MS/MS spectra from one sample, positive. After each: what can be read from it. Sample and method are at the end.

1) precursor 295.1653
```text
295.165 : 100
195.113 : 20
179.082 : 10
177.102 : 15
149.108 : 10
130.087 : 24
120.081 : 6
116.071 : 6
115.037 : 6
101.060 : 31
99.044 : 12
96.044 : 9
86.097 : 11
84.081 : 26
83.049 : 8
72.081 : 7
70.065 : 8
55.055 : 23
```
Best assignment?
Tentative composition C15H23N2O4+. Confidence 0.78. tR 0.7 min.
Assigned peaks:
  55.055 C4H7+
  70.065 C4H8N+
  72.081 C4H10N+
  83.049 C5H7O+
  84.081 C5H10N+
  86.097 C5H12N+
  96.044 C5H6NO+
  99.044 C5H7O2+
  101.060 C5H9O2+
  116.071 C5H10NO2+
  120.081 C8H10N+
  130.087 C6H12NO2+
  149.108 C9H13N2+
  177.102 C10H13N2O+
  179.082 C9H11N2O2+
  195.113 C10H15N2O2+
  295.165 precursor

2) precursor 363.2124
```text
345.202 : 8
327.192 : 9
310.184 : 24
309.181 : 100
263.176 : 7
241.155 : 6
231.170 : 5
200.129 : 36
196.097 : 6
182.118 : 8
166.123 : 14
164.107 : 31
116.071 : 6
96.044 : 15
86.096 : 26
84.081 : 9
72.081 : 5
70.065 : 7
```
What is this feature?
C16H31N2O7+; most likely C16H30N2O7 as [M+H]+. No structure assigned. Confidence 0.98. tR 0.9 min.
Assigned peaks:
  70.065 C4H8N+
  72.081 C4H10N+
  84.081 C5H10N+
  86.096 C5H12N+
  96.044 C5H6NO+
  116.071 C5H10NO2+
  164.107 C10H14NO+
  166.123 C10H16NO+
  182.118 C10H16NO2+
  196.097 C10H14NO3+
  200.129 C10H18NO3+
  231.170 C11H23N2O3+
  241.155 C12H21N2O3+
  263.176 C15H23N2O2+
  309.181 C16H25N2O4+
  327.192 C16H27N2O5+
  345.202 C16H29N2O6+

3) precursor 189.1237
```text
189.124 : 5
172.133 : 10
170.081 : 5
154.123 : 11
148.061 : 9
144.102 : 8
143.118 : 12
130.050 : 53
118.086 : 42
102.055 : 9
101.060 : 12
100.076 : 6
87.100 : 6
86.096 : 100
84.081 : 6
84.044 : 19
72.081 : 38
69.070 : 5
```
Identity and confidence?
C8H17N2O3+; most likely C8H16N2O3 as [M+H]+. No structure assigned. Confidence 0.95. tR 0.4 min.
Structure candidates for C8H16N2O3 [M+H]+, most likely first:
  Ala-Val, CC(N)C(=O)NC(C(=O)O)C(C)C 0.14
  2-(3-aminopropanoylamino)-3-methylbutanoic acid, CC(C)C(NC(=O)CCN)C(=O)O 0.04
  other 0.82
Assigned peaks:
  69.070 C5H9+
  72.081 C4H10N+
  84.044 C4H6NO+
  84.081 C5H10N+
  86.096 C5H12N+
  100.076 C5H10NO+
  101.060 C5H9O2+
  102.055 C4H8NO2+
  118.086 C5H12NO2+
  130.050 C5H8NO3+
  143.118 C7H15N2O+
  144.102 C7H14NO2+
  189.124 precursor

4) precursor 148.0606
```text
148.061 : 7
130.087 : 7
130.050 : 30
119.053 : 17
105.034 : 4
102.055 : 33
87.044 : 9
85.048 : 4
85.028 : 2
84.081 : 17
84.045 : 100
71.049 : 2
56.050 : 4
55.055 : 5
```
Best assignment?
Level 3: C5H9NO4 | [M+H]+ | glutamic acid or isomer | OC(=O)CCC(N)C(=O)O. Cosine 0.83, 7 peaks. tR 0.5 min.
Assigned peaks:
  56.050 C3H6N+
  84.045 C4H6NO+
  85.028 C4H5O2+
  102.055 C4H8NO2+
  130.050 C5H8NO3+
  148.061 precursor

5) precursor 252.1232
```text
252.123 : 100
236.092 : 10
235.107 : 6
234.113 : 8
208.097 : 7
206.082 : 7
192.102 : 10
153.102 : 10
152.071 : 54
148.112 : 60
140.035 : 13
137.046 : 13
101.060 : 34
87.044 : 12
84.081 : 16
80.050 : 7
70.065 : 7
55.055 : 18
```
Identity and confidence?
Composition C13H18NO4+; not identified further. Confidence 1.00. tR 0.8 min.
Assigned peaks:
  55.055 C4H7+
  70.065 C4H8N+
  80.050 C5H6N+
  84.081 C5H10N+
  87.044 C4H7O2+
  101.060 C5H9O2+
  140.035 C6H6NO3+
  148.112 C10H14N+
  152.071 C8H10NO2+
  192.102 C11H14NO2+
  206.082 C11H12NO3+
  208.097 C11H14NO3+
  234.113 C13H16NO3+
  236.092 C12H14NO4+
  252.123 precursor

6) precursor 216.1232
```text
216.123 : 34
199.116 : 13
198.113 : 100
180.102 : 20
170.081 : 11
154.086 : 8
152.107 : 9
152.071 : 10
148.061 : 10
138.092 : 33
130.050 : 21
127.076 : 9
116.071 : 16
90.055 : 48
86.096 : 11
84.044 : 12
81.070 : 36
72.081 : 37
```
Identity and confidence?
C10H18NO4+; most likely C10H17NO4 as [M+H]+. No structure assigned. Confidence 0.93. tR 0.7 min.
Assigned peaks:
  72.081 C4H10N+
  81.070 C6H9+
  84.044 C4H6NO+
  86.096 C5H12N+
  90.055 C3H8NO2+
  116.071 C5H10NO2+
  127.076 C7H11O2+
  130.050 C5H8NO3+
  138.092 C8H12NO+
  148.061 C5H10NO4+
  152.071 C8H10NO2+
  152.107 C9H14NO+
  154.086 C8H12NO2+
  170.081 C8H12NO3+
  180.102 C10H14NO2+
  198.113 C10H16NO3+
  216.123 precursor

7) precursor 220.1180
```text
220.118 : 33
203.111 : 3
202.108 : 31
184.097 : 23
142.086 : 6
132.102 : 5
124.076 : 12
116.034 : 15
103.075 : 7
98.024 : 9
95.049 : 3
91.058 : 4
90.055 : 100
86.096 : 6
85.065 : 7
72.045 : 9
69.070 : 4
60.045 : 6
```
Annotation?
Neutral formula C9H17NO5 ([M+H]+); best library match pantothenic acid, SMILES N(CCC(=O)O)C(=O)C(O)C(C)(C)CO. tR 0.6 min.
Assigned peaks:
  69.070 C5H9+
  72.045 C3H6NO+
  85.065 C5H9O+
  86.096 C5H12N+
  90.055 C3H8NO2+
  95.049 C6H7O+
  98.024 C4H4NO2+
  103.075 C5H11O2+ (piece *C(O)C(C)(C)CO)
  116.034 C4H6NO3+ (piece *C(=O)NCCC(=O)O)
  124.076 C7H10NO+
  142.086 C7H12NO2+
  184.097 C9H14NO3+
  202.108 C9H16NO4+
  220.118 precursor

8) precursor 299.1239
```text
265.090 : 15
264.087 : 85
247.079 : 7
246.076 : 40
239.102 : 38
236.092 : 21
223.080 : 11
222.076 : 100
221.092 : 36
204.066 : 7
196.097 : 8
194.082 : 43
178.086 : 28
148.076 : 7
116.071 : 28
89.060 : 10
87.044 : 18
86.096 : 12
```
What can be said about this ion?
Tentative composition C13H19N2O6+. Confidence 0.74. tR 0.9 min.
Structure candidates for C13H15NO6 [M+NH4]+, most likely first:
  O=C(O)CCc1cc(O)c2n(c1=O)C(C(=O)O)CCC2 0.16
  other 0.84
Assigned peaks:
  86.096 C5H12N+
  87.044 C4H7O2+
  89.060 C4H9O2+
  116.071 C5H10NO2+
  148.076 C9H10NO+
  178.086 C10H12NO2+
  194.082 C10H12NO3+
  196.097 C10H14NO3+
  204.066 C11H10NO3+
  221.092 C11H13N2O3+
  222.076 C11H12NO4+
  236.092 C12H14NO4+
  239.102 C11H15N2O4+
  246.076 C13H12NO4+
  264.087 C13H14NO5+

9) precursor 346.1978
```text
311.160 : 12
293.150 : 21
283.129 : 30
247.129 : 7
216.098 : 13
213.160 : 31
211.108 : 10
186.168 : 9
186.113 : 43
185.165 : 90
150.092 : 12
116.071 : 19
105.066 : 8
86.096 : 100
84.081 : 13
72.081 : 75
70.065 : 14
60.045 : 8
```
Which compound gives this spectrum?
C15H28N3O6+; most likely C15H27N3O6 as [M+H]+. No structure assigned. Confidence 0.98. tR 0.7 min.
Structure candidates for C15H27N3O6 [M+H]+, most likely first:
  Val-Leu-Asp, CC(C)CC(NC(=O)C(N)C(C)C)C(=O)NC(CC(=O)O)C(=O)O 0.07
  Val-Ile-Asp, CCC(C)C(NC(=O)C(N)C(C)C)C(=O)NC(CC(=O)O)C(=O)O 0.04
  other 0.89
Assigned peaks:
  60.045 C2H6NO+
  70.065 C4H8N+
  72.081 C4H10N+
  84.081 C5H10N+
  86.096 C5H12N+
  105.066 C3H9N2O2+
  116.071 C5H10NO2+
  150.092 C9H12NO+
  185.165 C10H21N2O+
  186.113 C9H16NO3+
  211.108 C10H15N2O3+
  213.160 C11H21N2O2+
  216.098 C8H14N3O4+
  247.129 C10H19N2O5+
  283.129 C13H19N2O5+
  293.150 C15H21N2O4+
  311.160 C15H23N2O5+

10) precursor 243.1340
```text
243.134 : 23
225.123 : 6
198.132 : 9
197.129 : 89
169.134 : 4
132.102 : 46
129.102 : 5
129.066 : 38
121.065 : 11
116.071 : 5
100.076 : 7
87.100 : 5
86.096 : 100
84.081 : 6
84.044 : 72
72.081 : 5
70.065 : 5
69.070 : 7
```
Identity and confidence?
Level 3: related to the [M+H]+ ion of Pyroglutamylvaline, CC(C)C(NC(=O)C1CCC(=O)N1)C(=O)O, with +CH2 (+14.0157 Da). That gives C11H18N2O4 ([M+H]+). Likely change: one more CH2 (methylated form or homolog). The formula is firmer than the structure. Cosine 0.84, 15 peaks. tR 0.6 min.
Assigned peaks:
  69.070 C5H9+
  70.065 C4H8N+
  72.081 C4H10N+
  84.044 C4H6NO+
  84.081 C5H10N+
  86.096 C5H12N+
  100.076 C5H10NO+
  116.071 C5H10NO2+
  129.066 C5H9N2O2+
  132.102 C6H14NO2+
  169.134 C9H17N2O+
  197.129 C10H17N2O2+
  225.123 C11H17N2O3+
  243.134 precursor

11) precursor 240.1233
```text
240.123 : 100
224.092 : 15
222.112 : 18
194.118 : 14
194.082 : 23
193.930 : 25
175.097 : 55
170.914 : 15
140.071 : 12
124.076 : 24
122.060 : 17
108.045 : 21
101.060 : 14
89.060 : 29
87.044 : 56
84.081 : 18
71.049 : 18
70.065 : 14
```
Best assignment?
Composition C12H18NO4+; not identified further. Confidence 0.99. tR 0.7 min.
Assigned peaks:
  70.065 C4H8N+
  71.049 C4H7O+
  84.081 C5H10N+
  87.044 C4H7O2+
  89.060 C4H9O2+
  101.060 C5H9O2+
  108.045 C6H6NO+
  122.060 C7H8NO+
  124.076 C7H10NO+
  140.071 C7H10NO2+
  175.097 C8H15O4+
  194.082 C10H12NO3+
  194.118 C11H16NO2+
  222.112 C12H16NO3+
  224.092 C11H14NO4+
  240.123 precursor

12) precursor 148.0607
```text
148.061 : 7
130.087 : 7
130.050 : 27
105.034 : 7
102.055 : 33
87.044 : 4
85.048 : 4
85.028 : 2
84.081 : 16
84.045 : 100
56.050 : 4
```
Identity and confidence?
[M+H]+, C5H9NO4, NC(CCC(=O)O)C(=O)O, glutamic acid [level 2] Regioisomers cannot be ruled out by MS2. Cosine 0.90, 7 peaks. tR 0.6 min.
Assigned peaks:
  56.050 C3H6N+
  84.045 C4H6NO+
  85.028 C4H5O2+
  102.055 C4H8NO2+
  130.050 C5H8NO3+
  148.061 precursor

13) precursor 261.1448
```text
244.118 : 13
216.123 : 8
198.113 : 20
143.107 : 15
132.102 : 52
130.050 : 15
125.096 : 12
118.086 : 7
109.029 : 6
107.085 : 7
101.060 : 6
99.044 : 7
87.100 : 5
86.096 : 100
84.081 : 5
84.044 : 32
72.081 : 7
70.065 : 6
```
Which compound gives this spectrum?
Tentative: gamma-Glutamylleucine (C11H20N2O5, [M+H]+), CC(C)CC(NC(=O)CCC(N)C(=O)O)C(=O)O, or a close isomer. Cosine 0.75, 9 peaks. tR 1.0 min.
Assigned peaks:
  84.044 C4H6NO+
  86.096 C5H12N+
  130.050 C5H8NO3+
  132.102 C6H14NO2+
  198.113 C10H16NO3+
  244.118 C11H18NO5+

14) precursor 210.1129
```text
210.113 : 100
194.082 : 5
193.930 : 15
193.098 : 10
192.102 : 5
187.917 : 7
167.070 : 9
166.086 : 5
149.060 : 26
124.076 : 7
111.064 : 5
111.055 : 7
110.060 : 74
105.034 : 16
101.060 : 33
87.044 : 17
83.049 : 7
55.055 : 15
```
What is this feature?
Composition C11H16NO3+; not identified further. Confidence 0.99. tR 0.7 min.
Assigned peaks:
  55.055 C4H7+
  83.049 C5H7O+
  87.044 C4H7O2+
  101.060 C5H9O2+
  105.034 C7H5O+
  110.060 C6H8NO+
  124.076 C7H10NO+
  149.060 C9H9O2+
  166.086 C9H12NO2+
  167.070 C9H11O3+
  192.102 C11H14NO2+
  194.082 C10H12NO3+
  210.113 precursor

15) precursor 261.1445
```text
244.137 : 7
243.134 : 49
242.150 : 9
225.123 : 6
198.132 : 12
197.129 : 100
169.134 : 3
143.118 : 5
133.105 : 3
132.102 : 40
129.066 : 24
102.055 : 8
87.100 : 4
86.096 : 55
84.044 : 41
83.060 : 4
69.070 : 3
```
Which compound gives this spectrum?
C11H21N2O5+; most likely C11H20N2O5 as [M+H]+. No structure assigned. Confidence 0.99. tR 0.6 min.
Structure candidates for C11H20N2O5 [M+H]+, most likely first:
  glutamylisoleucine, CCC(C)C(NC(=O)C(N)CCC(=O)O)C(=O)O 0.43
  Glu-Leu, CC(C)CC(NC(=O)C(N)CCC(=O)O)C(=O)O 0.03
  gamma-Glu-Ile, CCC(C)C(NC(=O)CCC(N)C(=O)O)C(=O)O 0.03
  other 0.51
Assigned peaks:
  84.044 C4H6NO+
  86.096 C5H12N+
  102.055 C4H8NO2+
  129.066 C5H9N2O2+
  132.102 C6H14NO2+
  143.118 C7H15N2O+
  197.129 C10H17N2O2+
  225.123 C11H17N2O3+
  243.134 C11H19N2O4+

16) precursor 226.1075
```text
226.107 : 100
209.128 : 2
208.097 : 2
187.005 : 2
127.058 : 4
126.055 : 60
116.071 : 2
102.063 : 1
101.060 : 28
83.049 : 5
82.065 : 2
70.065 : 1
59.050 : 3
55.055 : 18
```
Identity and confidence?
Composition C11H16NO4+; not identified further. Confidence 1.00. tR 0.8 min.
Assigned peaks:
  55.055 C4H7+
  59.050 C3H7O+
  83.049 C5H7O+
  101.060 C5H9O2+
  126.055 C6H8NO2+
  226.107 precursor

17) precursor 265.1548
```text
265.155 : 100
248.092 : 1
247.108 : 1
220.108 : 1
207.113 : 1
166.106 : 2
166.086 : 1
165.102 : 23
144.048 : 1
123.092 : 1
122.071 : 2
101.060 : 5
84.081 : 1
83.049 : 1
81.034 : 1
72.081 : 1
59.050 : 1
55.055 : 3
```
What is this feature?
Composition C14H21N2O3+; not identified further. Confidence 0.99. tR 0.8 min.
Assigned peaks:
  55.055 C4H7+
  83.049 C5H7O+
  101.060 C5H9O2+
  123.092 C7H11N2+
  165.102 C9H13N2O+
  207.113 C11H15N2O2+
  265.155 precursor

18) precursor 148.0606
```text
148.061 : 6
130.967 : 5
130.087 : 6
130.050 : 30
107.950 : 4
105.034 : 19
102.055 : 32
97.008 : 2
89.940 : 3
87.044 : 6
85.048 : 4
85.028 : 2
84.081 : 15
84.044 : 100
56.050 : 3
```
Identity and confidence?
[M+H]+ of C5H9NO4: glutamic acid, NC(CCC(=O)O)C(=O)O. Confidence 0.91. tR 1.0 min.
Structure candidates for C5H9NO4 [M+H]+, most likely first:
  glutamic acid, NC(CCC(=O)O)C(=O)O 0.91
  other 0.09
Assigned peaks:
  84.044 C4H6NO+
  87.044 C4H7O2+
  102.055 C4H8NO2+
  130.050 C5H8NO3+
  148.061 precursor

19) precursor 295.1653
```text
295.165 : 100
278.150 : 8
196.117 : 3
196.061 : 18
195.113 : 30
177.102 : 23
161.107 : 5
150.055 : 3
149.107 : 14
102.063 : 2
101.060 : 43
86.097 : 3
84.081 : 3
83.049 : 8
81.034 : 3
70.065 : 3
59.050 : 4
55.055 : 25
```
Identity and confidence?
Composition C15H23N2O4+; not identified further. Confidence 0.95. tR 0.9 min.
Assigned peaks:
  55.055 C4H7+
  59.050 C3H7O+
  70.065 C4H8N+
  81.034 C5H5O+
  83.049 C5H7O+
  84.081 C5H10N+
  86.097 C5H12N+
  101.060 C5H9O2+
  149.107 C9H13N2+
  150.055 C8H8NO2+
  161.107 C10H13N2+
  177.102 C10H13N2O+
  195.113 C10H15N2O2+
  196.061 C9H10NO4+
  295.165 precursor

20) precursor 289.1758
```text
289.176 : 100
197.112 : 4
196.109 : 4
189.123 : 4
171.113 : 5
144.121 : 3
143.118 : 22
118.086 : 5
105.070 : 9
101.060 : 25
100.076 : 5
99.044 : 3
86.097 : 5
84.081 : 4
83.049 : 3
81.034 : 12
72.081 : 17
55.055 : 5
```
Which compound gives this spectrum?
C13H25N2O5+; most likely C13H24N2O5 as [M+H]+. No structure assigned. Confidence 0.75. tR 0.9 min.
Assigned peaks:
  55.055 C4H7+
  72.081 C4H10N+
  81.034 C5H5O+
  83.049 C5H7O+
  84.081 C5H10N+
  86.097 C5H12N+
  99.044 C5H7O2+
  100.076 C5H10NO+
  101.060 C5H9O2+
  105.070 C8H9+
  118.086 C5H12NO2+
  143.118 C7H15N2O+
  171.113 C8H15N2O2+
  189.123 C8H17N2O3+
  289.176 precursor

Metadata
Organism or sample type: Homo sapiens
Acquired on: Q Exactive
Study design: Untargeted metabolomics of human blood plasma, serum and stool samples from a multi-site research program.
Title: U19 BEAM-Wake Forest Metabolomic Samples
